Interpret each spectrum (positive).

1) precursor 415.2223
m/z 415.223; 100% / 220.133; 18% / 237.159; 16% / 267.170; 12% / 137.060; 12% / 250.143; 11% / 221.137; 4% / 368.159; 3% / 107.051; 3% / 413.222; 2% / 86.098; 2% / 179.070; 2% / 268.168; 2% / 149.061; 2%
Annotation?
C23H31N2O5+; most likely C23H30N2O5 as [M+H]+. No structure assigned. Likely class: Phenols. Retention 193 s.
Chance of each structure for C23H30N2O5 [M+H]+: COc1cc(CCC(=O)NCCCCNC(=O)CCc2ccc(O)cc2)ccc1O (in silico): 0.20; something else: 0.80
Annotated peaks: 415.223 C23H31N2O5+ (precursor); 268.168 C18H22NO+; 267.170 C14H23N2O3+; 250.143 C14H20NO3+; 237.159 C13H21N2O2+; 220.133 C13H18NO2+; 179.070 C10H11O3+; 137.060 C8H9O2+

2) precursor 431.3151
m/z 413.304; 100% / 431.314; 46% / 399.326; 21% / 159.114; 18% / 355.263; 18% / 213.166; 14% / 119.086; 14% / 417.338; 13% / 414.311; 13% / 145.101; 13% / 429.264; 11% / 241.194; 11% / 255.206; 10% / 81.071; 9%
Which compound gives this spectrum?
Ion formula C27H43O4+; adduct and structure open. Retention 293 s.
Annotated peaks: 431.314 C27H43O4+ (precursor); 413.304 C27H41O3+; 355.263 C24H35O2+; 241.194 C18H25+; 145.101 C11H13+

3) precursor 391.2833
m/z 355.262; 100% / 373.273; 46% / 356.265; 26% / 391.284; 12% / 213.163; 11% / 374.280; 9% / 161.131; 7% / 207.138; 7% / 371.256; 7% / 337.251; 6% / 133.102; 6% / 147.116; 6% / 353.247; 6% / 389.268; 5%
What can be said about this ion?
Ion formula C24H39O4+; adduct and structure open. Likely class: Steroids and steroid derivatives. Retention 334 s.
Annotated peaks: 391.284 C24H39O4+ (precursor); 373.273 C24H37O3+; 355.262 C24H35O2+; 337.251 C24H33O+; 213.163 C16H21+; 207.138 C13H19O2+; 147.116 C11H15+; 133.102 C10H13+

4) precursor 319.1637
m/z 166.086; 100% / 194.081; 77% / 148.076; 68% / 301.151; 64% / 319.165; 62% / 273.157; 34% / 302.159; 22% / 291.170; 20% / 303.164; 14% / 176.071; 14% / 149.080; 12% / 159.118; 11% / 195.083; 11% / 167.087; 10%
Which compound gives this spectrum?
C17H23N2O4+; most likely C17H22N2O4 as [M+H]+. No structure assigned. Retention 212 s.
Annotated peaks: 319.165 C17H23N2O4+ (precursor); 291.170 C16H23N2O3+; 194.081 C10H12NO3+; 176.071 C10H10NO2+; 166.086 C9H12NO2+; 148.076 C9H10NO+

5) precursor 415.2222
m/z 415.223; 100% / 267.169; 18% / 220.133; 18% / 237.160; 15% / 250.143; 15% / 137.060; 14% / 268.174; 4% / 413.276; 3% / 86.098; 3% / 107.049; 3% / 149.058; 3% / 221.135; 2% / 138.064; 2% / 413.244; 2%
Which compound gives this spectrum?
C23H31N2O5+; most likely C23H30N2O5 as [M+H]+. No structure assigned. Likely class: Phenols. Retention 196 s.
Chance of each structure for C23H30N2O5 [M+H]+: COc1cc(CCC(=O)NCCCCNC(=O)CCc2ccc(O)cc2)ccc1O (in silico): 0.20; something else: 0.80
Annotated peaks: 415.223 C23H31N2O5+ (precursor); 267.169 C14H23N2O3+; 250.143 C14H20NO3+; 237.160 C13H21N2O2+; 220.133 C13H18NO2+; 137.060 C8H9O2+; 107.049 C7H7O+

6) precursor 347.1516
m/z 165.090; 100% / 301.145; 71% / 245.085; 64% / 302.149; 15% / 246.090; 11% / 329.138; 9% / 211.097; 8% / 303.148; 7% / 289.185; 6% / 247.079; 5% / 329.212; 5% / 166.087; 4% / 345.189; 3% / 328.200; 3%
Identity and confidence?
Ion formula C16H27O6S+; adduct and structure open. Another ion of the same compound would help confirm this. Retention 289 s.
Annotated peaks: 247.079 C14H15O2S+; 245.085 C11H17O4S+; 211.097 C11H15O4+; 165.090 C10H13O2+

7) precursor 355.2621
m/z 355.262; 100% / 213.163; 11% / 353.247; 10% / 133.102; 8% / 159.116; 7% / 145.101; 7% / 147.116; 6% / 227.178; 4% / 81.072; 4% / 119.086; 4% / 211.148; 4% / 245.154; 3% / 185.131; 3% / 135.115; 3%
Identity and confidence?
Ion formula C24H35O2+; adduct and structure open. Retention 273 s.
Annotated peaks: 355.262 C24H35O2+ (precursor); 245.154 C16H21O2+; 213.163 C16H21+; 211.148 C16H19+; 159.116 C12H15+; 147.116 C11H15+; 145.101 C11H13+; 133.102 C10H13+; 119.086 C9H11+

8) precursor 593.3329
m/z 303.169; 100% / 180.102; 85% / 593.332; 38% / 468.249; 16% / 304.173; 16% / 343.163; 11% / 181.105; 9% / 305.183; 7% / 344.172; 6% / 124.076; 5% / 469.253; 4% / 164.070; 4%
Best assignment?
C33H45N4O6+; most likely C33H44N4O6 as [M+H]+. No structure assigned. Likely class: Tetrapyrroles and derivatives. Retention 343 s.
Chance of each structure for C33H44N4O6 [M+H]+: Urobilinogen, CCC1=C(C)C(Cc2[nH]c(Cc3[nH]c(CC4NC(=O)C(C)=C4CC)c(C)c3CCC(=O)O)c(CCC(=O)O)c2C)NC1=O: 0.47; CCC1=C(C)C(Cc2[nH]c(Cc3[nH]c(CC4NC(=O)C(CC)=C4C)c(C)c3CCC(=O)O)c(CCC(=O)O)c2C)NC1=O: 0.14; something else: 0.39
Annotated peaks: 593.332 C33H45N4O6+ (precursor); 468.249 C26H34N3O5+; 343.163 C19H23N2O4+; 303.169 C17H23N2O3+; 180.102 C10H14NO2+; 124.076 C7H10NO+

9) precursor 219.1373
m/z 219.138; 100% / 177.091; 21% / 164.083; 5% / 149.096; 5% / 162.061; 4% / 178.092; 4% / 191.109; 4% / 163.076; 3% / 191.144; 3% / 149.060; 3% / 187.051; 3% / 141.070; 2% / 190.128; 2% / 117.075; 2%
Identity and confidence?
Ion formula C14H19O2+; adduct and structure open. Retention 188 s.
Chance of each structure for C14H18O2 [M+H]+: 2,2,7,7-tetramethyl-3,6-dihydrofuro[3,2-g][1]benzofuran, CC1(C)Cc2ccc3c(c2O1)OC(C)(C)C3: 0.31; 1,2,3,4,5,6,7,8-octahydrophenanthrene-9,10-diol, Oc1c(O)c2c(c3c1CCCC3)CCCC2: 0.04; something else: 0.65
Annotated peaks: 219.138 C14H19O2+ (precursor); 191.144 C13H19O+; 177.091 C11H13O2+; 164.083 C10H12O2+•; 149.096 C10H13O+; 149.060 C9H9O2+; 141.070 C11H9+

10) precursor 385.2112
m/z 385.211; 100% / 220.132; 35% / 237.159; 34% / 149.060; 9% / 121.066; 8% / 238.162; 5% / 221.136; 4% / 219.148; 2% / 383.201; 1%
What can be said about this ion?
Ion formula C22H29N2O4+; adduct and structure open. Retention 211 s.
Annotated peaks: 385.211 C22H29N2O4+ (precursor); 237.159 C13H21N2O2+; 220.132 C13H18NO2+; 219.148 C13H19N2O+; 149.060 C9H9O2+; 121.066 C8H9O+

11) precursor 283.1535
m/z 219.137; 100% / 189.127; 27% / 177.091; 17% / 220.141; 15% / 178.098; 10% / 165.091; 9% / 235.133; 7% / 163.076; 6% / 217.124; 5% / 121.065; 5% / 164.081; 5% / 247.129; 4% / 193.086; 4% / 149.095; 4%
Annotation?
Ion formula C15H23O5+; adduct and structure open. Retention 191 s.
Annotated peaks: 235.133 C14H19O3+; 219.137 C14H19O2+; 193.086 C11H13O3+; 189.127 C13H17O+; 178.098 C11H14O2+•; 177.091 C11H13O2+; 165.091 C10H13O2+; 163.076 C10H11O2+; 121.065 C8H9O+

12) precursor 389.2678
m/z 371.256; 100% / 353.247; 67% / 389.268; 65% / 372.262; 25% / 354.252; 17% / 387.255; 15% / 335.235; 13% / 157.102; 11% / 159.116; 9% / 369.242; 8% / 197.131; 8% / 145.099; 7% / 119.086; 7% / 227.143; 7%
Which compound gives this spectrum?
Ion formula C24H37O4+; adduct and structure open. Likely class: Steroids and steroid derivatives. Retention 252 s.
Chance of each structure: 3beta-Hydroxy-11-oxo-5beta-chol-8-en-24-oic Acid, CC(CCC(=O)O)C1CCC2C3=C(C(=O)CC21C)C1(C)CCC(O)CC1CC3 as [M+H]+: 0.04; 3,12-Diketocholanic acid, CC(CCC(=O)O)C1CCC2C3CCC4CC(=O)CCC4(C)C3CC(=O)C12C as [M+H]+: 0.04; 3beta,7alpha,12alpha-Trihydroxychol-5-en-24-oic Acid, CC(CCC(=O)O)C1CCC2C3C(O)C=C4CC(O)CCC4(C)C3CC(O)C12C as [M+H-H2O]+: 0.03; something else: 0.89
Annotated peaks: 389.268 C24H37O4+ (precursor); 371.256 C24H35O3+; 353.247 C24H33O2+; 335.235 C24H31O+; 227.143 C16H19O+; 159.116 C12H15+; 157.102 C12H13+; 119.086 C9H11+

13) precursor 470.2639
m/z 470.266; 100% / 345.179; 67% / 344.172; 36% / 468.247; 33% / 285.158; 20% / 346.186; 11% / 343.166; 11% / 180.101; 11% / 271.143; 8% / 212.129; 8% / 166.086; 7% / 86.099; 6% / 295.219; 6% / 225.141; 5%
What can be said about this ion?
Not annotated. Retention 222 s.

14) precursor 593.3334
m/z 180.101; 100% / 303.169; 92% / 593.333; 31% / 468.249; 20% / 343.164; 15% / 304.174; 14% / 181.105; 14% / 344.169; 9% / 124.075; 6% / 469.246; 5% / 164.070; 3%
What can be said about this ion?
C33H45N4O6+; most likely C33H44N4O6 as [M+H]+. No structure assigned. Likely class: Tetrapyrroles and derivatives. Retention 340 s.
Chance of each structure for C33H44N4O6 [M+H]+: Urobilinogen, CCC1=C(C)C(Cc2[nH]c(Cc3[nH]c(CC4NC(=O)C(C)=C4CC)c(C)c3CCC(=O)O)c(CCC(=O)O)c2C)NC1=O: 0.47; CCC1=C(C)C(Cc2[nH]c(Cc3[nH]c(CC4NC(=O)C(CC)=C4C)c(C)c3CCC(=O)O)c(CCC(=O)O)c2C)NC1=O: 0.14; something else: 0.39
Annotated peaks: 593.333 C33H45N4O6+ (precursor); 468.249 C26H34N3O5+; 343.164 C19H23N2O4+; 303.169 C17H23N2O3+; 180.101 C10H14NO2+; 124.075 C7H10NO+

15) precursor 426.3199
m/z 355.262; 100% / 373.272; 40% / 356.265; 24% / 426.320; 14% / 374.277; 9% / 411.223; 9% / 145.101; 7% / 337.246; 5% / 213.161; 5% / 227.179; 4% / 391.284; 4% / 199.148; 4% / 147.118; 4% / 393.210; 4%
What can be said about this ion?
Level 2: cholic acid | C24H40O5 | [M+NH4]+ | CC(CCC(=O)O)C1CCC2C3C(O)CC4CC(O)CCC4(C)C3CC(O)C12C. Belongs to Steroids and steroid derivatives. Retention 336 s.
Annotated peaks: 426.320 C24H44NO5+ (precursor); 391.284 C24H39O4+; 373.272 C24H37O3+; 355.262 C24H35O2+; 227.179 C17H23+; 199.148 C15H19+; 145.101 C11H13+

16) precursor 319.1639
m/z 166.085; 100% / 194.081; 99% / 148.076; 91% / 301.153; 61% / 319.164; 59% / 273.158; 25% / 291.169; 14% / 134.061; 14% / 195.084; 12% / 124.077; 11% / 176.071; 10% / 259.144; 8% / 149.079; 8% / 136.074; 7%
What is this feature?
C17H23N2O4+; most likely C17H22N2O4 as [M+H]+. No structure assigned. Retention 210 s.
Annotated peaks: 319.164 C17H23N2O4+ (precursor); 301.153 C17H21N2O3+; 291.169 C16H23N2O3+; 273.158 C16H21N2O2+; 259.144 C15H19N2O2+; 194.081 C10H12NO3+; 176.071 C10H10NO2+; 166.085 C9H12NO2+; 148.076 C9H10NO+; 134.061 C8H8NO+

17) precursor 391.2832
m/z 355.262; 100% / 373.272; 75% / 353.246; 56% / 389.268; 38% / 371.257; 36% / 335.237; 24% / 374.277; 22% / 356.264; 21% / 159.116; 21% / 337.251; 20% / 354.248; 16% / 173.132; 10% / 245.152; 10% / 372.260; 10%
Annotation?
Ion formula C24H39O4+; adduct and structure open. Likely class: Steroids and steroid derivatives. Retention 307 s.
Annotated peaks: 373.272 C24H37O3+; 355.262 C24H35O2+; 337.251 C24H33O+; 245.152 C16H21O2+; 173.132 C13H17+; 159.116 C12H15+

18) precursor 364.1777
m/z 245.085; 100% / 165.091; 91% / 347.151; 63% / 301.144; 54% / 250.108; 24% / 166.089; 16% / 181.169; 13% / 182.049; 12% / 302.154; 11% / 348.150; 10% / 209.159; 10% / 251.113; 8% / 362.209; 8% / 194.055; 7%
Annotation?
Ion formula C16H30NO6S+; adduct and structure open. Retention 290 s.
Annotated peaks: 347.151 C16H27O6S+; 250.108 C13H16NO4+; 245.085 C11H17O4S+; 182.049 C5H12NO4S+; 166.089 C6H16NO2S+; 165.091 C10H13O2+

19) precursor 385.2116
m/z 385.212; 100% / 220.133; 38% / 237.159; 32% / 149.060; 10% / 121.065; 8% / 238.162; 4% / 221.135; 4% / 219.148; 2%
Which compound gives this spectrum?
Ion formula C22H29N2O4+; adduct and structure open. Retention 208 s.
Annotated peaks: 385.212 C22H29N2O4+ (precursor); 237.159 C13H21N2O2+; 220.133 C13H18NO2+; 219.148 C13H19N2O+; 149.060 C9H9O2+; 121.065 C8H9O+

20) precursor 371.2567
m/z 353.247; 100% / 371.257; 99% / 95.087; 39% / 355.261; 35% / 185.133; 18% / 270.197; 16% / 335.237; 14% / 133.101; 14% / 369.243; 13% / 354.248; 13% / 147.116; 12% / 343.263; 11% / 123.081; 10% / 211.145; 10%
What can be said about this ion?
Ion formula C24H35O3+; adduct and structure open. Retention 265 s.
Annotated peaks: 371.257 C24H35O3+ (precursor); 353.247 C24H33O2+; 343.263 C23H35O2+; 335.237 C24H31O+; 270.197 C19H26O+•; 147.116 C11H15+; 133.101 C10H13+; 123.081 C8H11O+

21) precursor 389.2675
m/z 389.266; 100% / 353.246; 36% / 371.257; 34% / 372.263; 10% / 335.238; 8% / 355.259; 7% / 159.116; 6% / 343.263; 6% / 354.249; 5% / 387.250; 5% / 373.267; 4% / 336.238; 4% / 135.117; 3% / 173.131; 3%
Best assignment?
Ion formula C24H37O4+; adduct and structure open. Likely class: Steroids and steroid derivatives. Retention 328 s.
Chance of each structure: 3beta-Hydroxy-11-oxo-5beta-chol-8-en-24-oic Acid, CC(CCC(=O)O)C1CCC2C3=C(C(=O)CC21C)C1(C)CCC(O)CC1CC3 as [M+H]+: 0.04; 3,12-Diketocholanic acid, CC(CCC(=O)O)C1CCC2C3CCC4CC(=O)CCC4(C)C3CC(=O)C12C as [M+H]+: 0.04; 3beta,7alpha,12alpha-Trihydroxychol-5-en-24-oic Acid, CC(CCC(=O)O)C1CCC2C3C(O)C=C4CC(O)CCC4(C)C3CC(O)C12C as [M+H-H2O]+: 0.03; something else: 0.89
Annotated peaks: 389.266 C24H37O4+ (precursor); 371.257 C24H35O3+; 353.246 C24H33O2+; 343.263 C23H35O2+; 335.238 C24H31O+; 173.131 C13H17+; 159.116 C12H15+; 135.117 C10H15+

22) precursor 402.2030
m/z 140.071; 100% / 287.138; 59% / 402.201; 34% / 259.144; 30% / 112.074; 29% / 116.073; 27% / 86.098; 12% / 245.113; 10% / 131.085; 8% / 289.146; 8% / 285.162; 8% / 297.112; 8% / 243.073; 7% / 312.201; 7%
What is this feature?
C21H28N3O5+; most likely C21H27N3O5 as [M+H]+. No structure assigned. Likely class: Polypeptides. Retention 195 s.
Chance of each structure for C21H27N3O5 [M+H]+: CC(=O)N1CCCC1C(=O)NC(Cc1ccccc1)C(=O)N1CCCC1C(=O)O (in silico): 0.23; something else: 0.77
Annotated peaks: 402.201 C21H28N3O5+ (precursor); 297.112 C18H17O4+; 287.138 C16H19N2O3+; 259.144 C15H19N2O2+; 245.113 C10H17N2O5+; 140.071 C7H10NO2+; 131.085 C10H11+

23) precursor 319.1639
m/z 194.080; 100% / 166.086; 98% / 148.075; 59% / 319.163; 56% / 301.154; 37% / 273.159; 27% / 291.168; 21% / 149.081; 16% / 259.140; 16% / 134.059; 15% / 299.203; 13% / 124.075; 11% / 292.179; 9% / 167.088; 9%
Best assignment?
C17H23N2O4+; most likely C17H22N2O4 as [M+H]+. No structure assigned. Retention 211 s.
Annotated peaks: 319.163 C17H23N2O4+ (precursor); 301.154 C17H21N2O3+; 273.159 C16H21N2O2+; 194.080 C10H12NO3+; 166.086 C9H12NO2+; 148.075 C9H10NO+; 134.059 C8H8NO+; 124.075 C7H10NO+

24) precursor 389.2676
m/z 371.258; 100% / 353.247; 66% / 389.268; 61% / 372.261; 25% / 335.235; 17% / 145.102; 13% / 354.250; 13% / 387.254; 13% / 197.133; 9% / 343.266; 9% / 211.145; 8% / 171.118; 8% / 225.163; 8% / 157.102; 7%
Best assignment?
Ion formula C24H37O4+; adduct and structure open. Likely class: Steroids and steroid derivatives. Retention 248 s.
Annotated peaks: 389.268 C24H37O4+ (precursor); 371.258 C24H35O3+; 353.247 C24H33O2+; 335.235 C24H31O+; 225.163 C17H21+; 197.133 C15H17+; 157.102 C12H13+; 145.102 C11H13+

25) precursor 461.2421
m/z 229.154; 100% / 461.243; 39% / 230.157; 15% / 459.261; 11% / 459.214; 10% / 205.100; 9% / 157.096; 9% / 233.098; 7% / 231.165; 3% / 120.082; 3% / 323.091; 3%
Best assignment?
C20H37N4O6S+; most likely C20H36N4O6S as [M+H]+. No structure assigned. Likely class: Carboxylic acids and derivatives. Retention 178 s.
Chance of each structure for C20H36N4O6S [M+H]+: CCC(C)C(NC(=O)C1CCCN1C(=O)C(CCSC)NC(=O)C(N)C(C)O)C(=O)O (in silico): 0.13; CSCCC(NC(=O)C(N)C(C)O)C(=O)N1CCCC1C(=O)NC(CC(C)C)C(=O)O (in silico): 0.06; something else: 0.81
Annotated peaks: 461.243 C20H37N4O6S+ (precursor); 233.098 C14H17OS+; 229.154 C11H21N2O3+; 205.100 C8H17N2O2S+; 157.096 C7H13N2O2+

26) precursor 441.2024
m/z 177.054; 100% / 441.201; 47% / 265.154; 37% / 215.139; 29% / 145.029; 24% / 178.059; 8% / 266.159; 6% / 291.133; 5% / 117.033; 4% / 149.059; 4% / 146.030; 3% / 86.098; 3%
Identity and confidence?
Formula C24H28N2O6, ion [M+H]+. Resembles Diferuloyl putrescine (COc1cc(C=CC(=O)NCCCCNC(=O)C=Cc2ccc(O)c(OC)c2)ccc1O) but not peak for peak; possibly an isomer. Belongs to Benzenoids / Phenols. Retention 234 s.
Annotated peaks: 441.201 C24H29N2O6+ (precursor); 265.154 C14H21N2O3+; 177.054 C10H9O3+; 149.059 C9H9O2+; 117.033 C8H5O+

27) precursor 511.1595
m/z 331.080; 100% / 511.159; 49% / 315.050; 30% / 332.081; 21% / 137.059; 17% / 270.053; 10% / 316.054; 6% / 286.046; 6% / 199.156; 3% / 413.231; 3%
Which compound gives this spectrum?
C27H27O10+; most likely C27H26O10 as [M+H]+. No structure assigned. Likely class: Flavonoids. Retention 327 s.
Chance of each structure for C27H26O10 [M+H]+: COc1cc(CC(CO)Oc2c(OC)cc(-c3cc(=O)c4c(O)cc(O)cc4o3)cc2OC)ccc1O: 0.16; something else: 0.84
Annotated peaks: 511.159 C27H27O10+ (precursor); 331.080 C17H15O7+; 315.050 C16H11O7+; 137.059 C8H9O2+

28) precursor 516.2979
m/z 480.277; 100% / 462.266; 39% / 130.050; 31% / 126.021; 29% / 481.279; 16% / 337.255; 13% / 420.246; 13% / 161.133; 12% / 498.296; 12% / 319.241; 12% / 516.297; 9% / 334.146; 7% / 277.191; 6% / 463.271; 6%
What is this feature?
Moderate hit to taurohyocholic acid, CC(CCC(=O)NCCS(=O)(=O)O)C1CCC2C3C(O)C(O)C4CC(O)CCC4(C)C3CCC12C; C26H45NO7S as [M+H]+. The formula is firmer than the structure. Compound class: Lipids and lipid-like molecules > Steroids and steroid derivatives. Retention 234 s.
Annotated peaks: 516.297 C26H46NO7S+ (precursor); 480.277 C26H42NO5S+; 462.266 C26H40NO4S+; 337.255 C21H37OS+; 319.241 C24H31+; 126.021 C2H8NO3S+

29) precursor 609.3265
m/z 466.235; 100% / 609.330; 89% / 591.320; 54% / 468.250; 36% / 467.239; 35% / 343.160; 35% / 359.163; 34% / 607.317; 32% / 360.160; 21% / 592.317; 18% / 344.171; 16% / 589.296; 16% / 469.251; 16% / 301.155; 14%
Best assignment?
C33H45N4O7+; most likely C33H44N4O7 as [M+H]+. No structure assigned. Likely class: Tetrapyrroles and derivatives. Retention 221 s.
Annotated peaks: 609.330 C33H45N4O7+ (precursor); 591.320 C33H43N4O6+; 468.250 C26H34N3O5+; 466.235 C31H32NO3+; 360.160 C23H22NO3+; 359.163 C24H23O3+; 344.171 C16H26NO7+; 343.160 C14H23N4O6+; 301.155 C17H21N2O3+

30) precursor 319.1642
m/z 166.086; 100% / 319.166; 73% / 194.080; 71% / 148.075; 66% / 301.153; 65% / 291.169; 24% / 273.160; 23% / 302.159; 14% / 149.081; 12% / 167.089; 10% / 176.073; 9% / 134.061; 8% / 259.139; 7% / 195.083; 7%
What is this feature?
C17H23N2O4+; most likely C17H22N2O4 as [M+H]+. No structure assigned. Retention 219 s.
Annotated peaks: 319.166 C17H23N2O4+ (precursor); 301.153 C17H21N2O3+; 291.169 C16H23N2O3+; 273.160 C16H21N2O2+; 194.080 C10H12NO3+; 166.086 C9H12NO2+; 148.075 C9H10NO+

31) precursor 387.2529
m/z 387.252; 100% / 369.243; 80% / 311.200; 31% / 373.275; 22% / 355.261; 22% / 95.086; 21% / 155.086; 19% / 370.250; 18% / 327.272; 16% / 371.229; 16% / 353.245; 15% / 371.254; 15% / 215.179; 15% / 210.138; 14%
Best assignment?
Ion formula C24H35O4+; adduct and structure open. Retention 346 s.
Chance of each structure: Bufalin, CC12CCC(O)CC1CCC1C2CCC2(C)C(c3ccc(=O)oc3)CCC12O as [M+H]+: 0.10; CC12CCC(O)CC1CCC1C2CCC2(C)C3CCC12OC=C3C=CC(=O)O as [M+H]+: 0.05; CC(CCC(=O)O)C1CCC2C3C(=O)C(O)C4CC(O)CCC4(C)C3CC(O)C12C as [M+H-2H2O]+: 0.03; something else: 0.82
Annotated peaks: 387.252 C24H35O4+ (precursor); 370.250 C24H34O3+•; 369.243 C24H33O3+; 311.200 C21H27O2+; 215.179 C16H23+; 155.086 C12H11+; 95.086 C7H11+

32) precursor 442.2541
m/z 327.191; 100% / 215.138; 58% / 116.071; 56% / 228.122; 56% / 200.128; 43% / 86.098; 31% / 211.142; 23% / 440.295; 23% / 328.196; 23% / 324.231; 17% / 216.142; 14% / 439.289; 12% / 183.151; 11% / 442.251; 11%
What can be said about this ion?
Unassigned. Retention 196 s.

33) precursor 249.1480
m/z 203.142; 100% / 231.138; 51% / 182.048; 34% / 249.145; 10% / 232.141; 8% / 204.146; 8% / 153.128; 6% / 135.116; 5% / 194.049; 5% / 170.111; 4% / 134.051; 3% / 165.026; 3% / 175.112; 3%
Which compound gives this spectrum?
Ion formula C15H21O3+; adduct and structure open. Retention 264 s.
Annotated peaks: 231.138 C15H19O2+; 203.142 C14H19O+; 153.128 C10H17O+; 135.116 C10H15+

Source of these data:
Sample origin: Mus musculus
MS platform: maXis
Study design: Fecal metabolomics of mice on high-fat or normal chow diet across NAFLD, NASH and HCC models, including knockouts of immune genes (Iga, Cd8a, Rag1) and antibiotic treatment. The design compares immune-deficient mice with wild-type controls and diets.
Health: NASH driven HCC, TGFbRflox/flox
Time: 5 months
Extract: ethanol-water (9:1)
Material: feces
Strain: FVB
Treatment: high-fat diet
Antibiotics: none
Method: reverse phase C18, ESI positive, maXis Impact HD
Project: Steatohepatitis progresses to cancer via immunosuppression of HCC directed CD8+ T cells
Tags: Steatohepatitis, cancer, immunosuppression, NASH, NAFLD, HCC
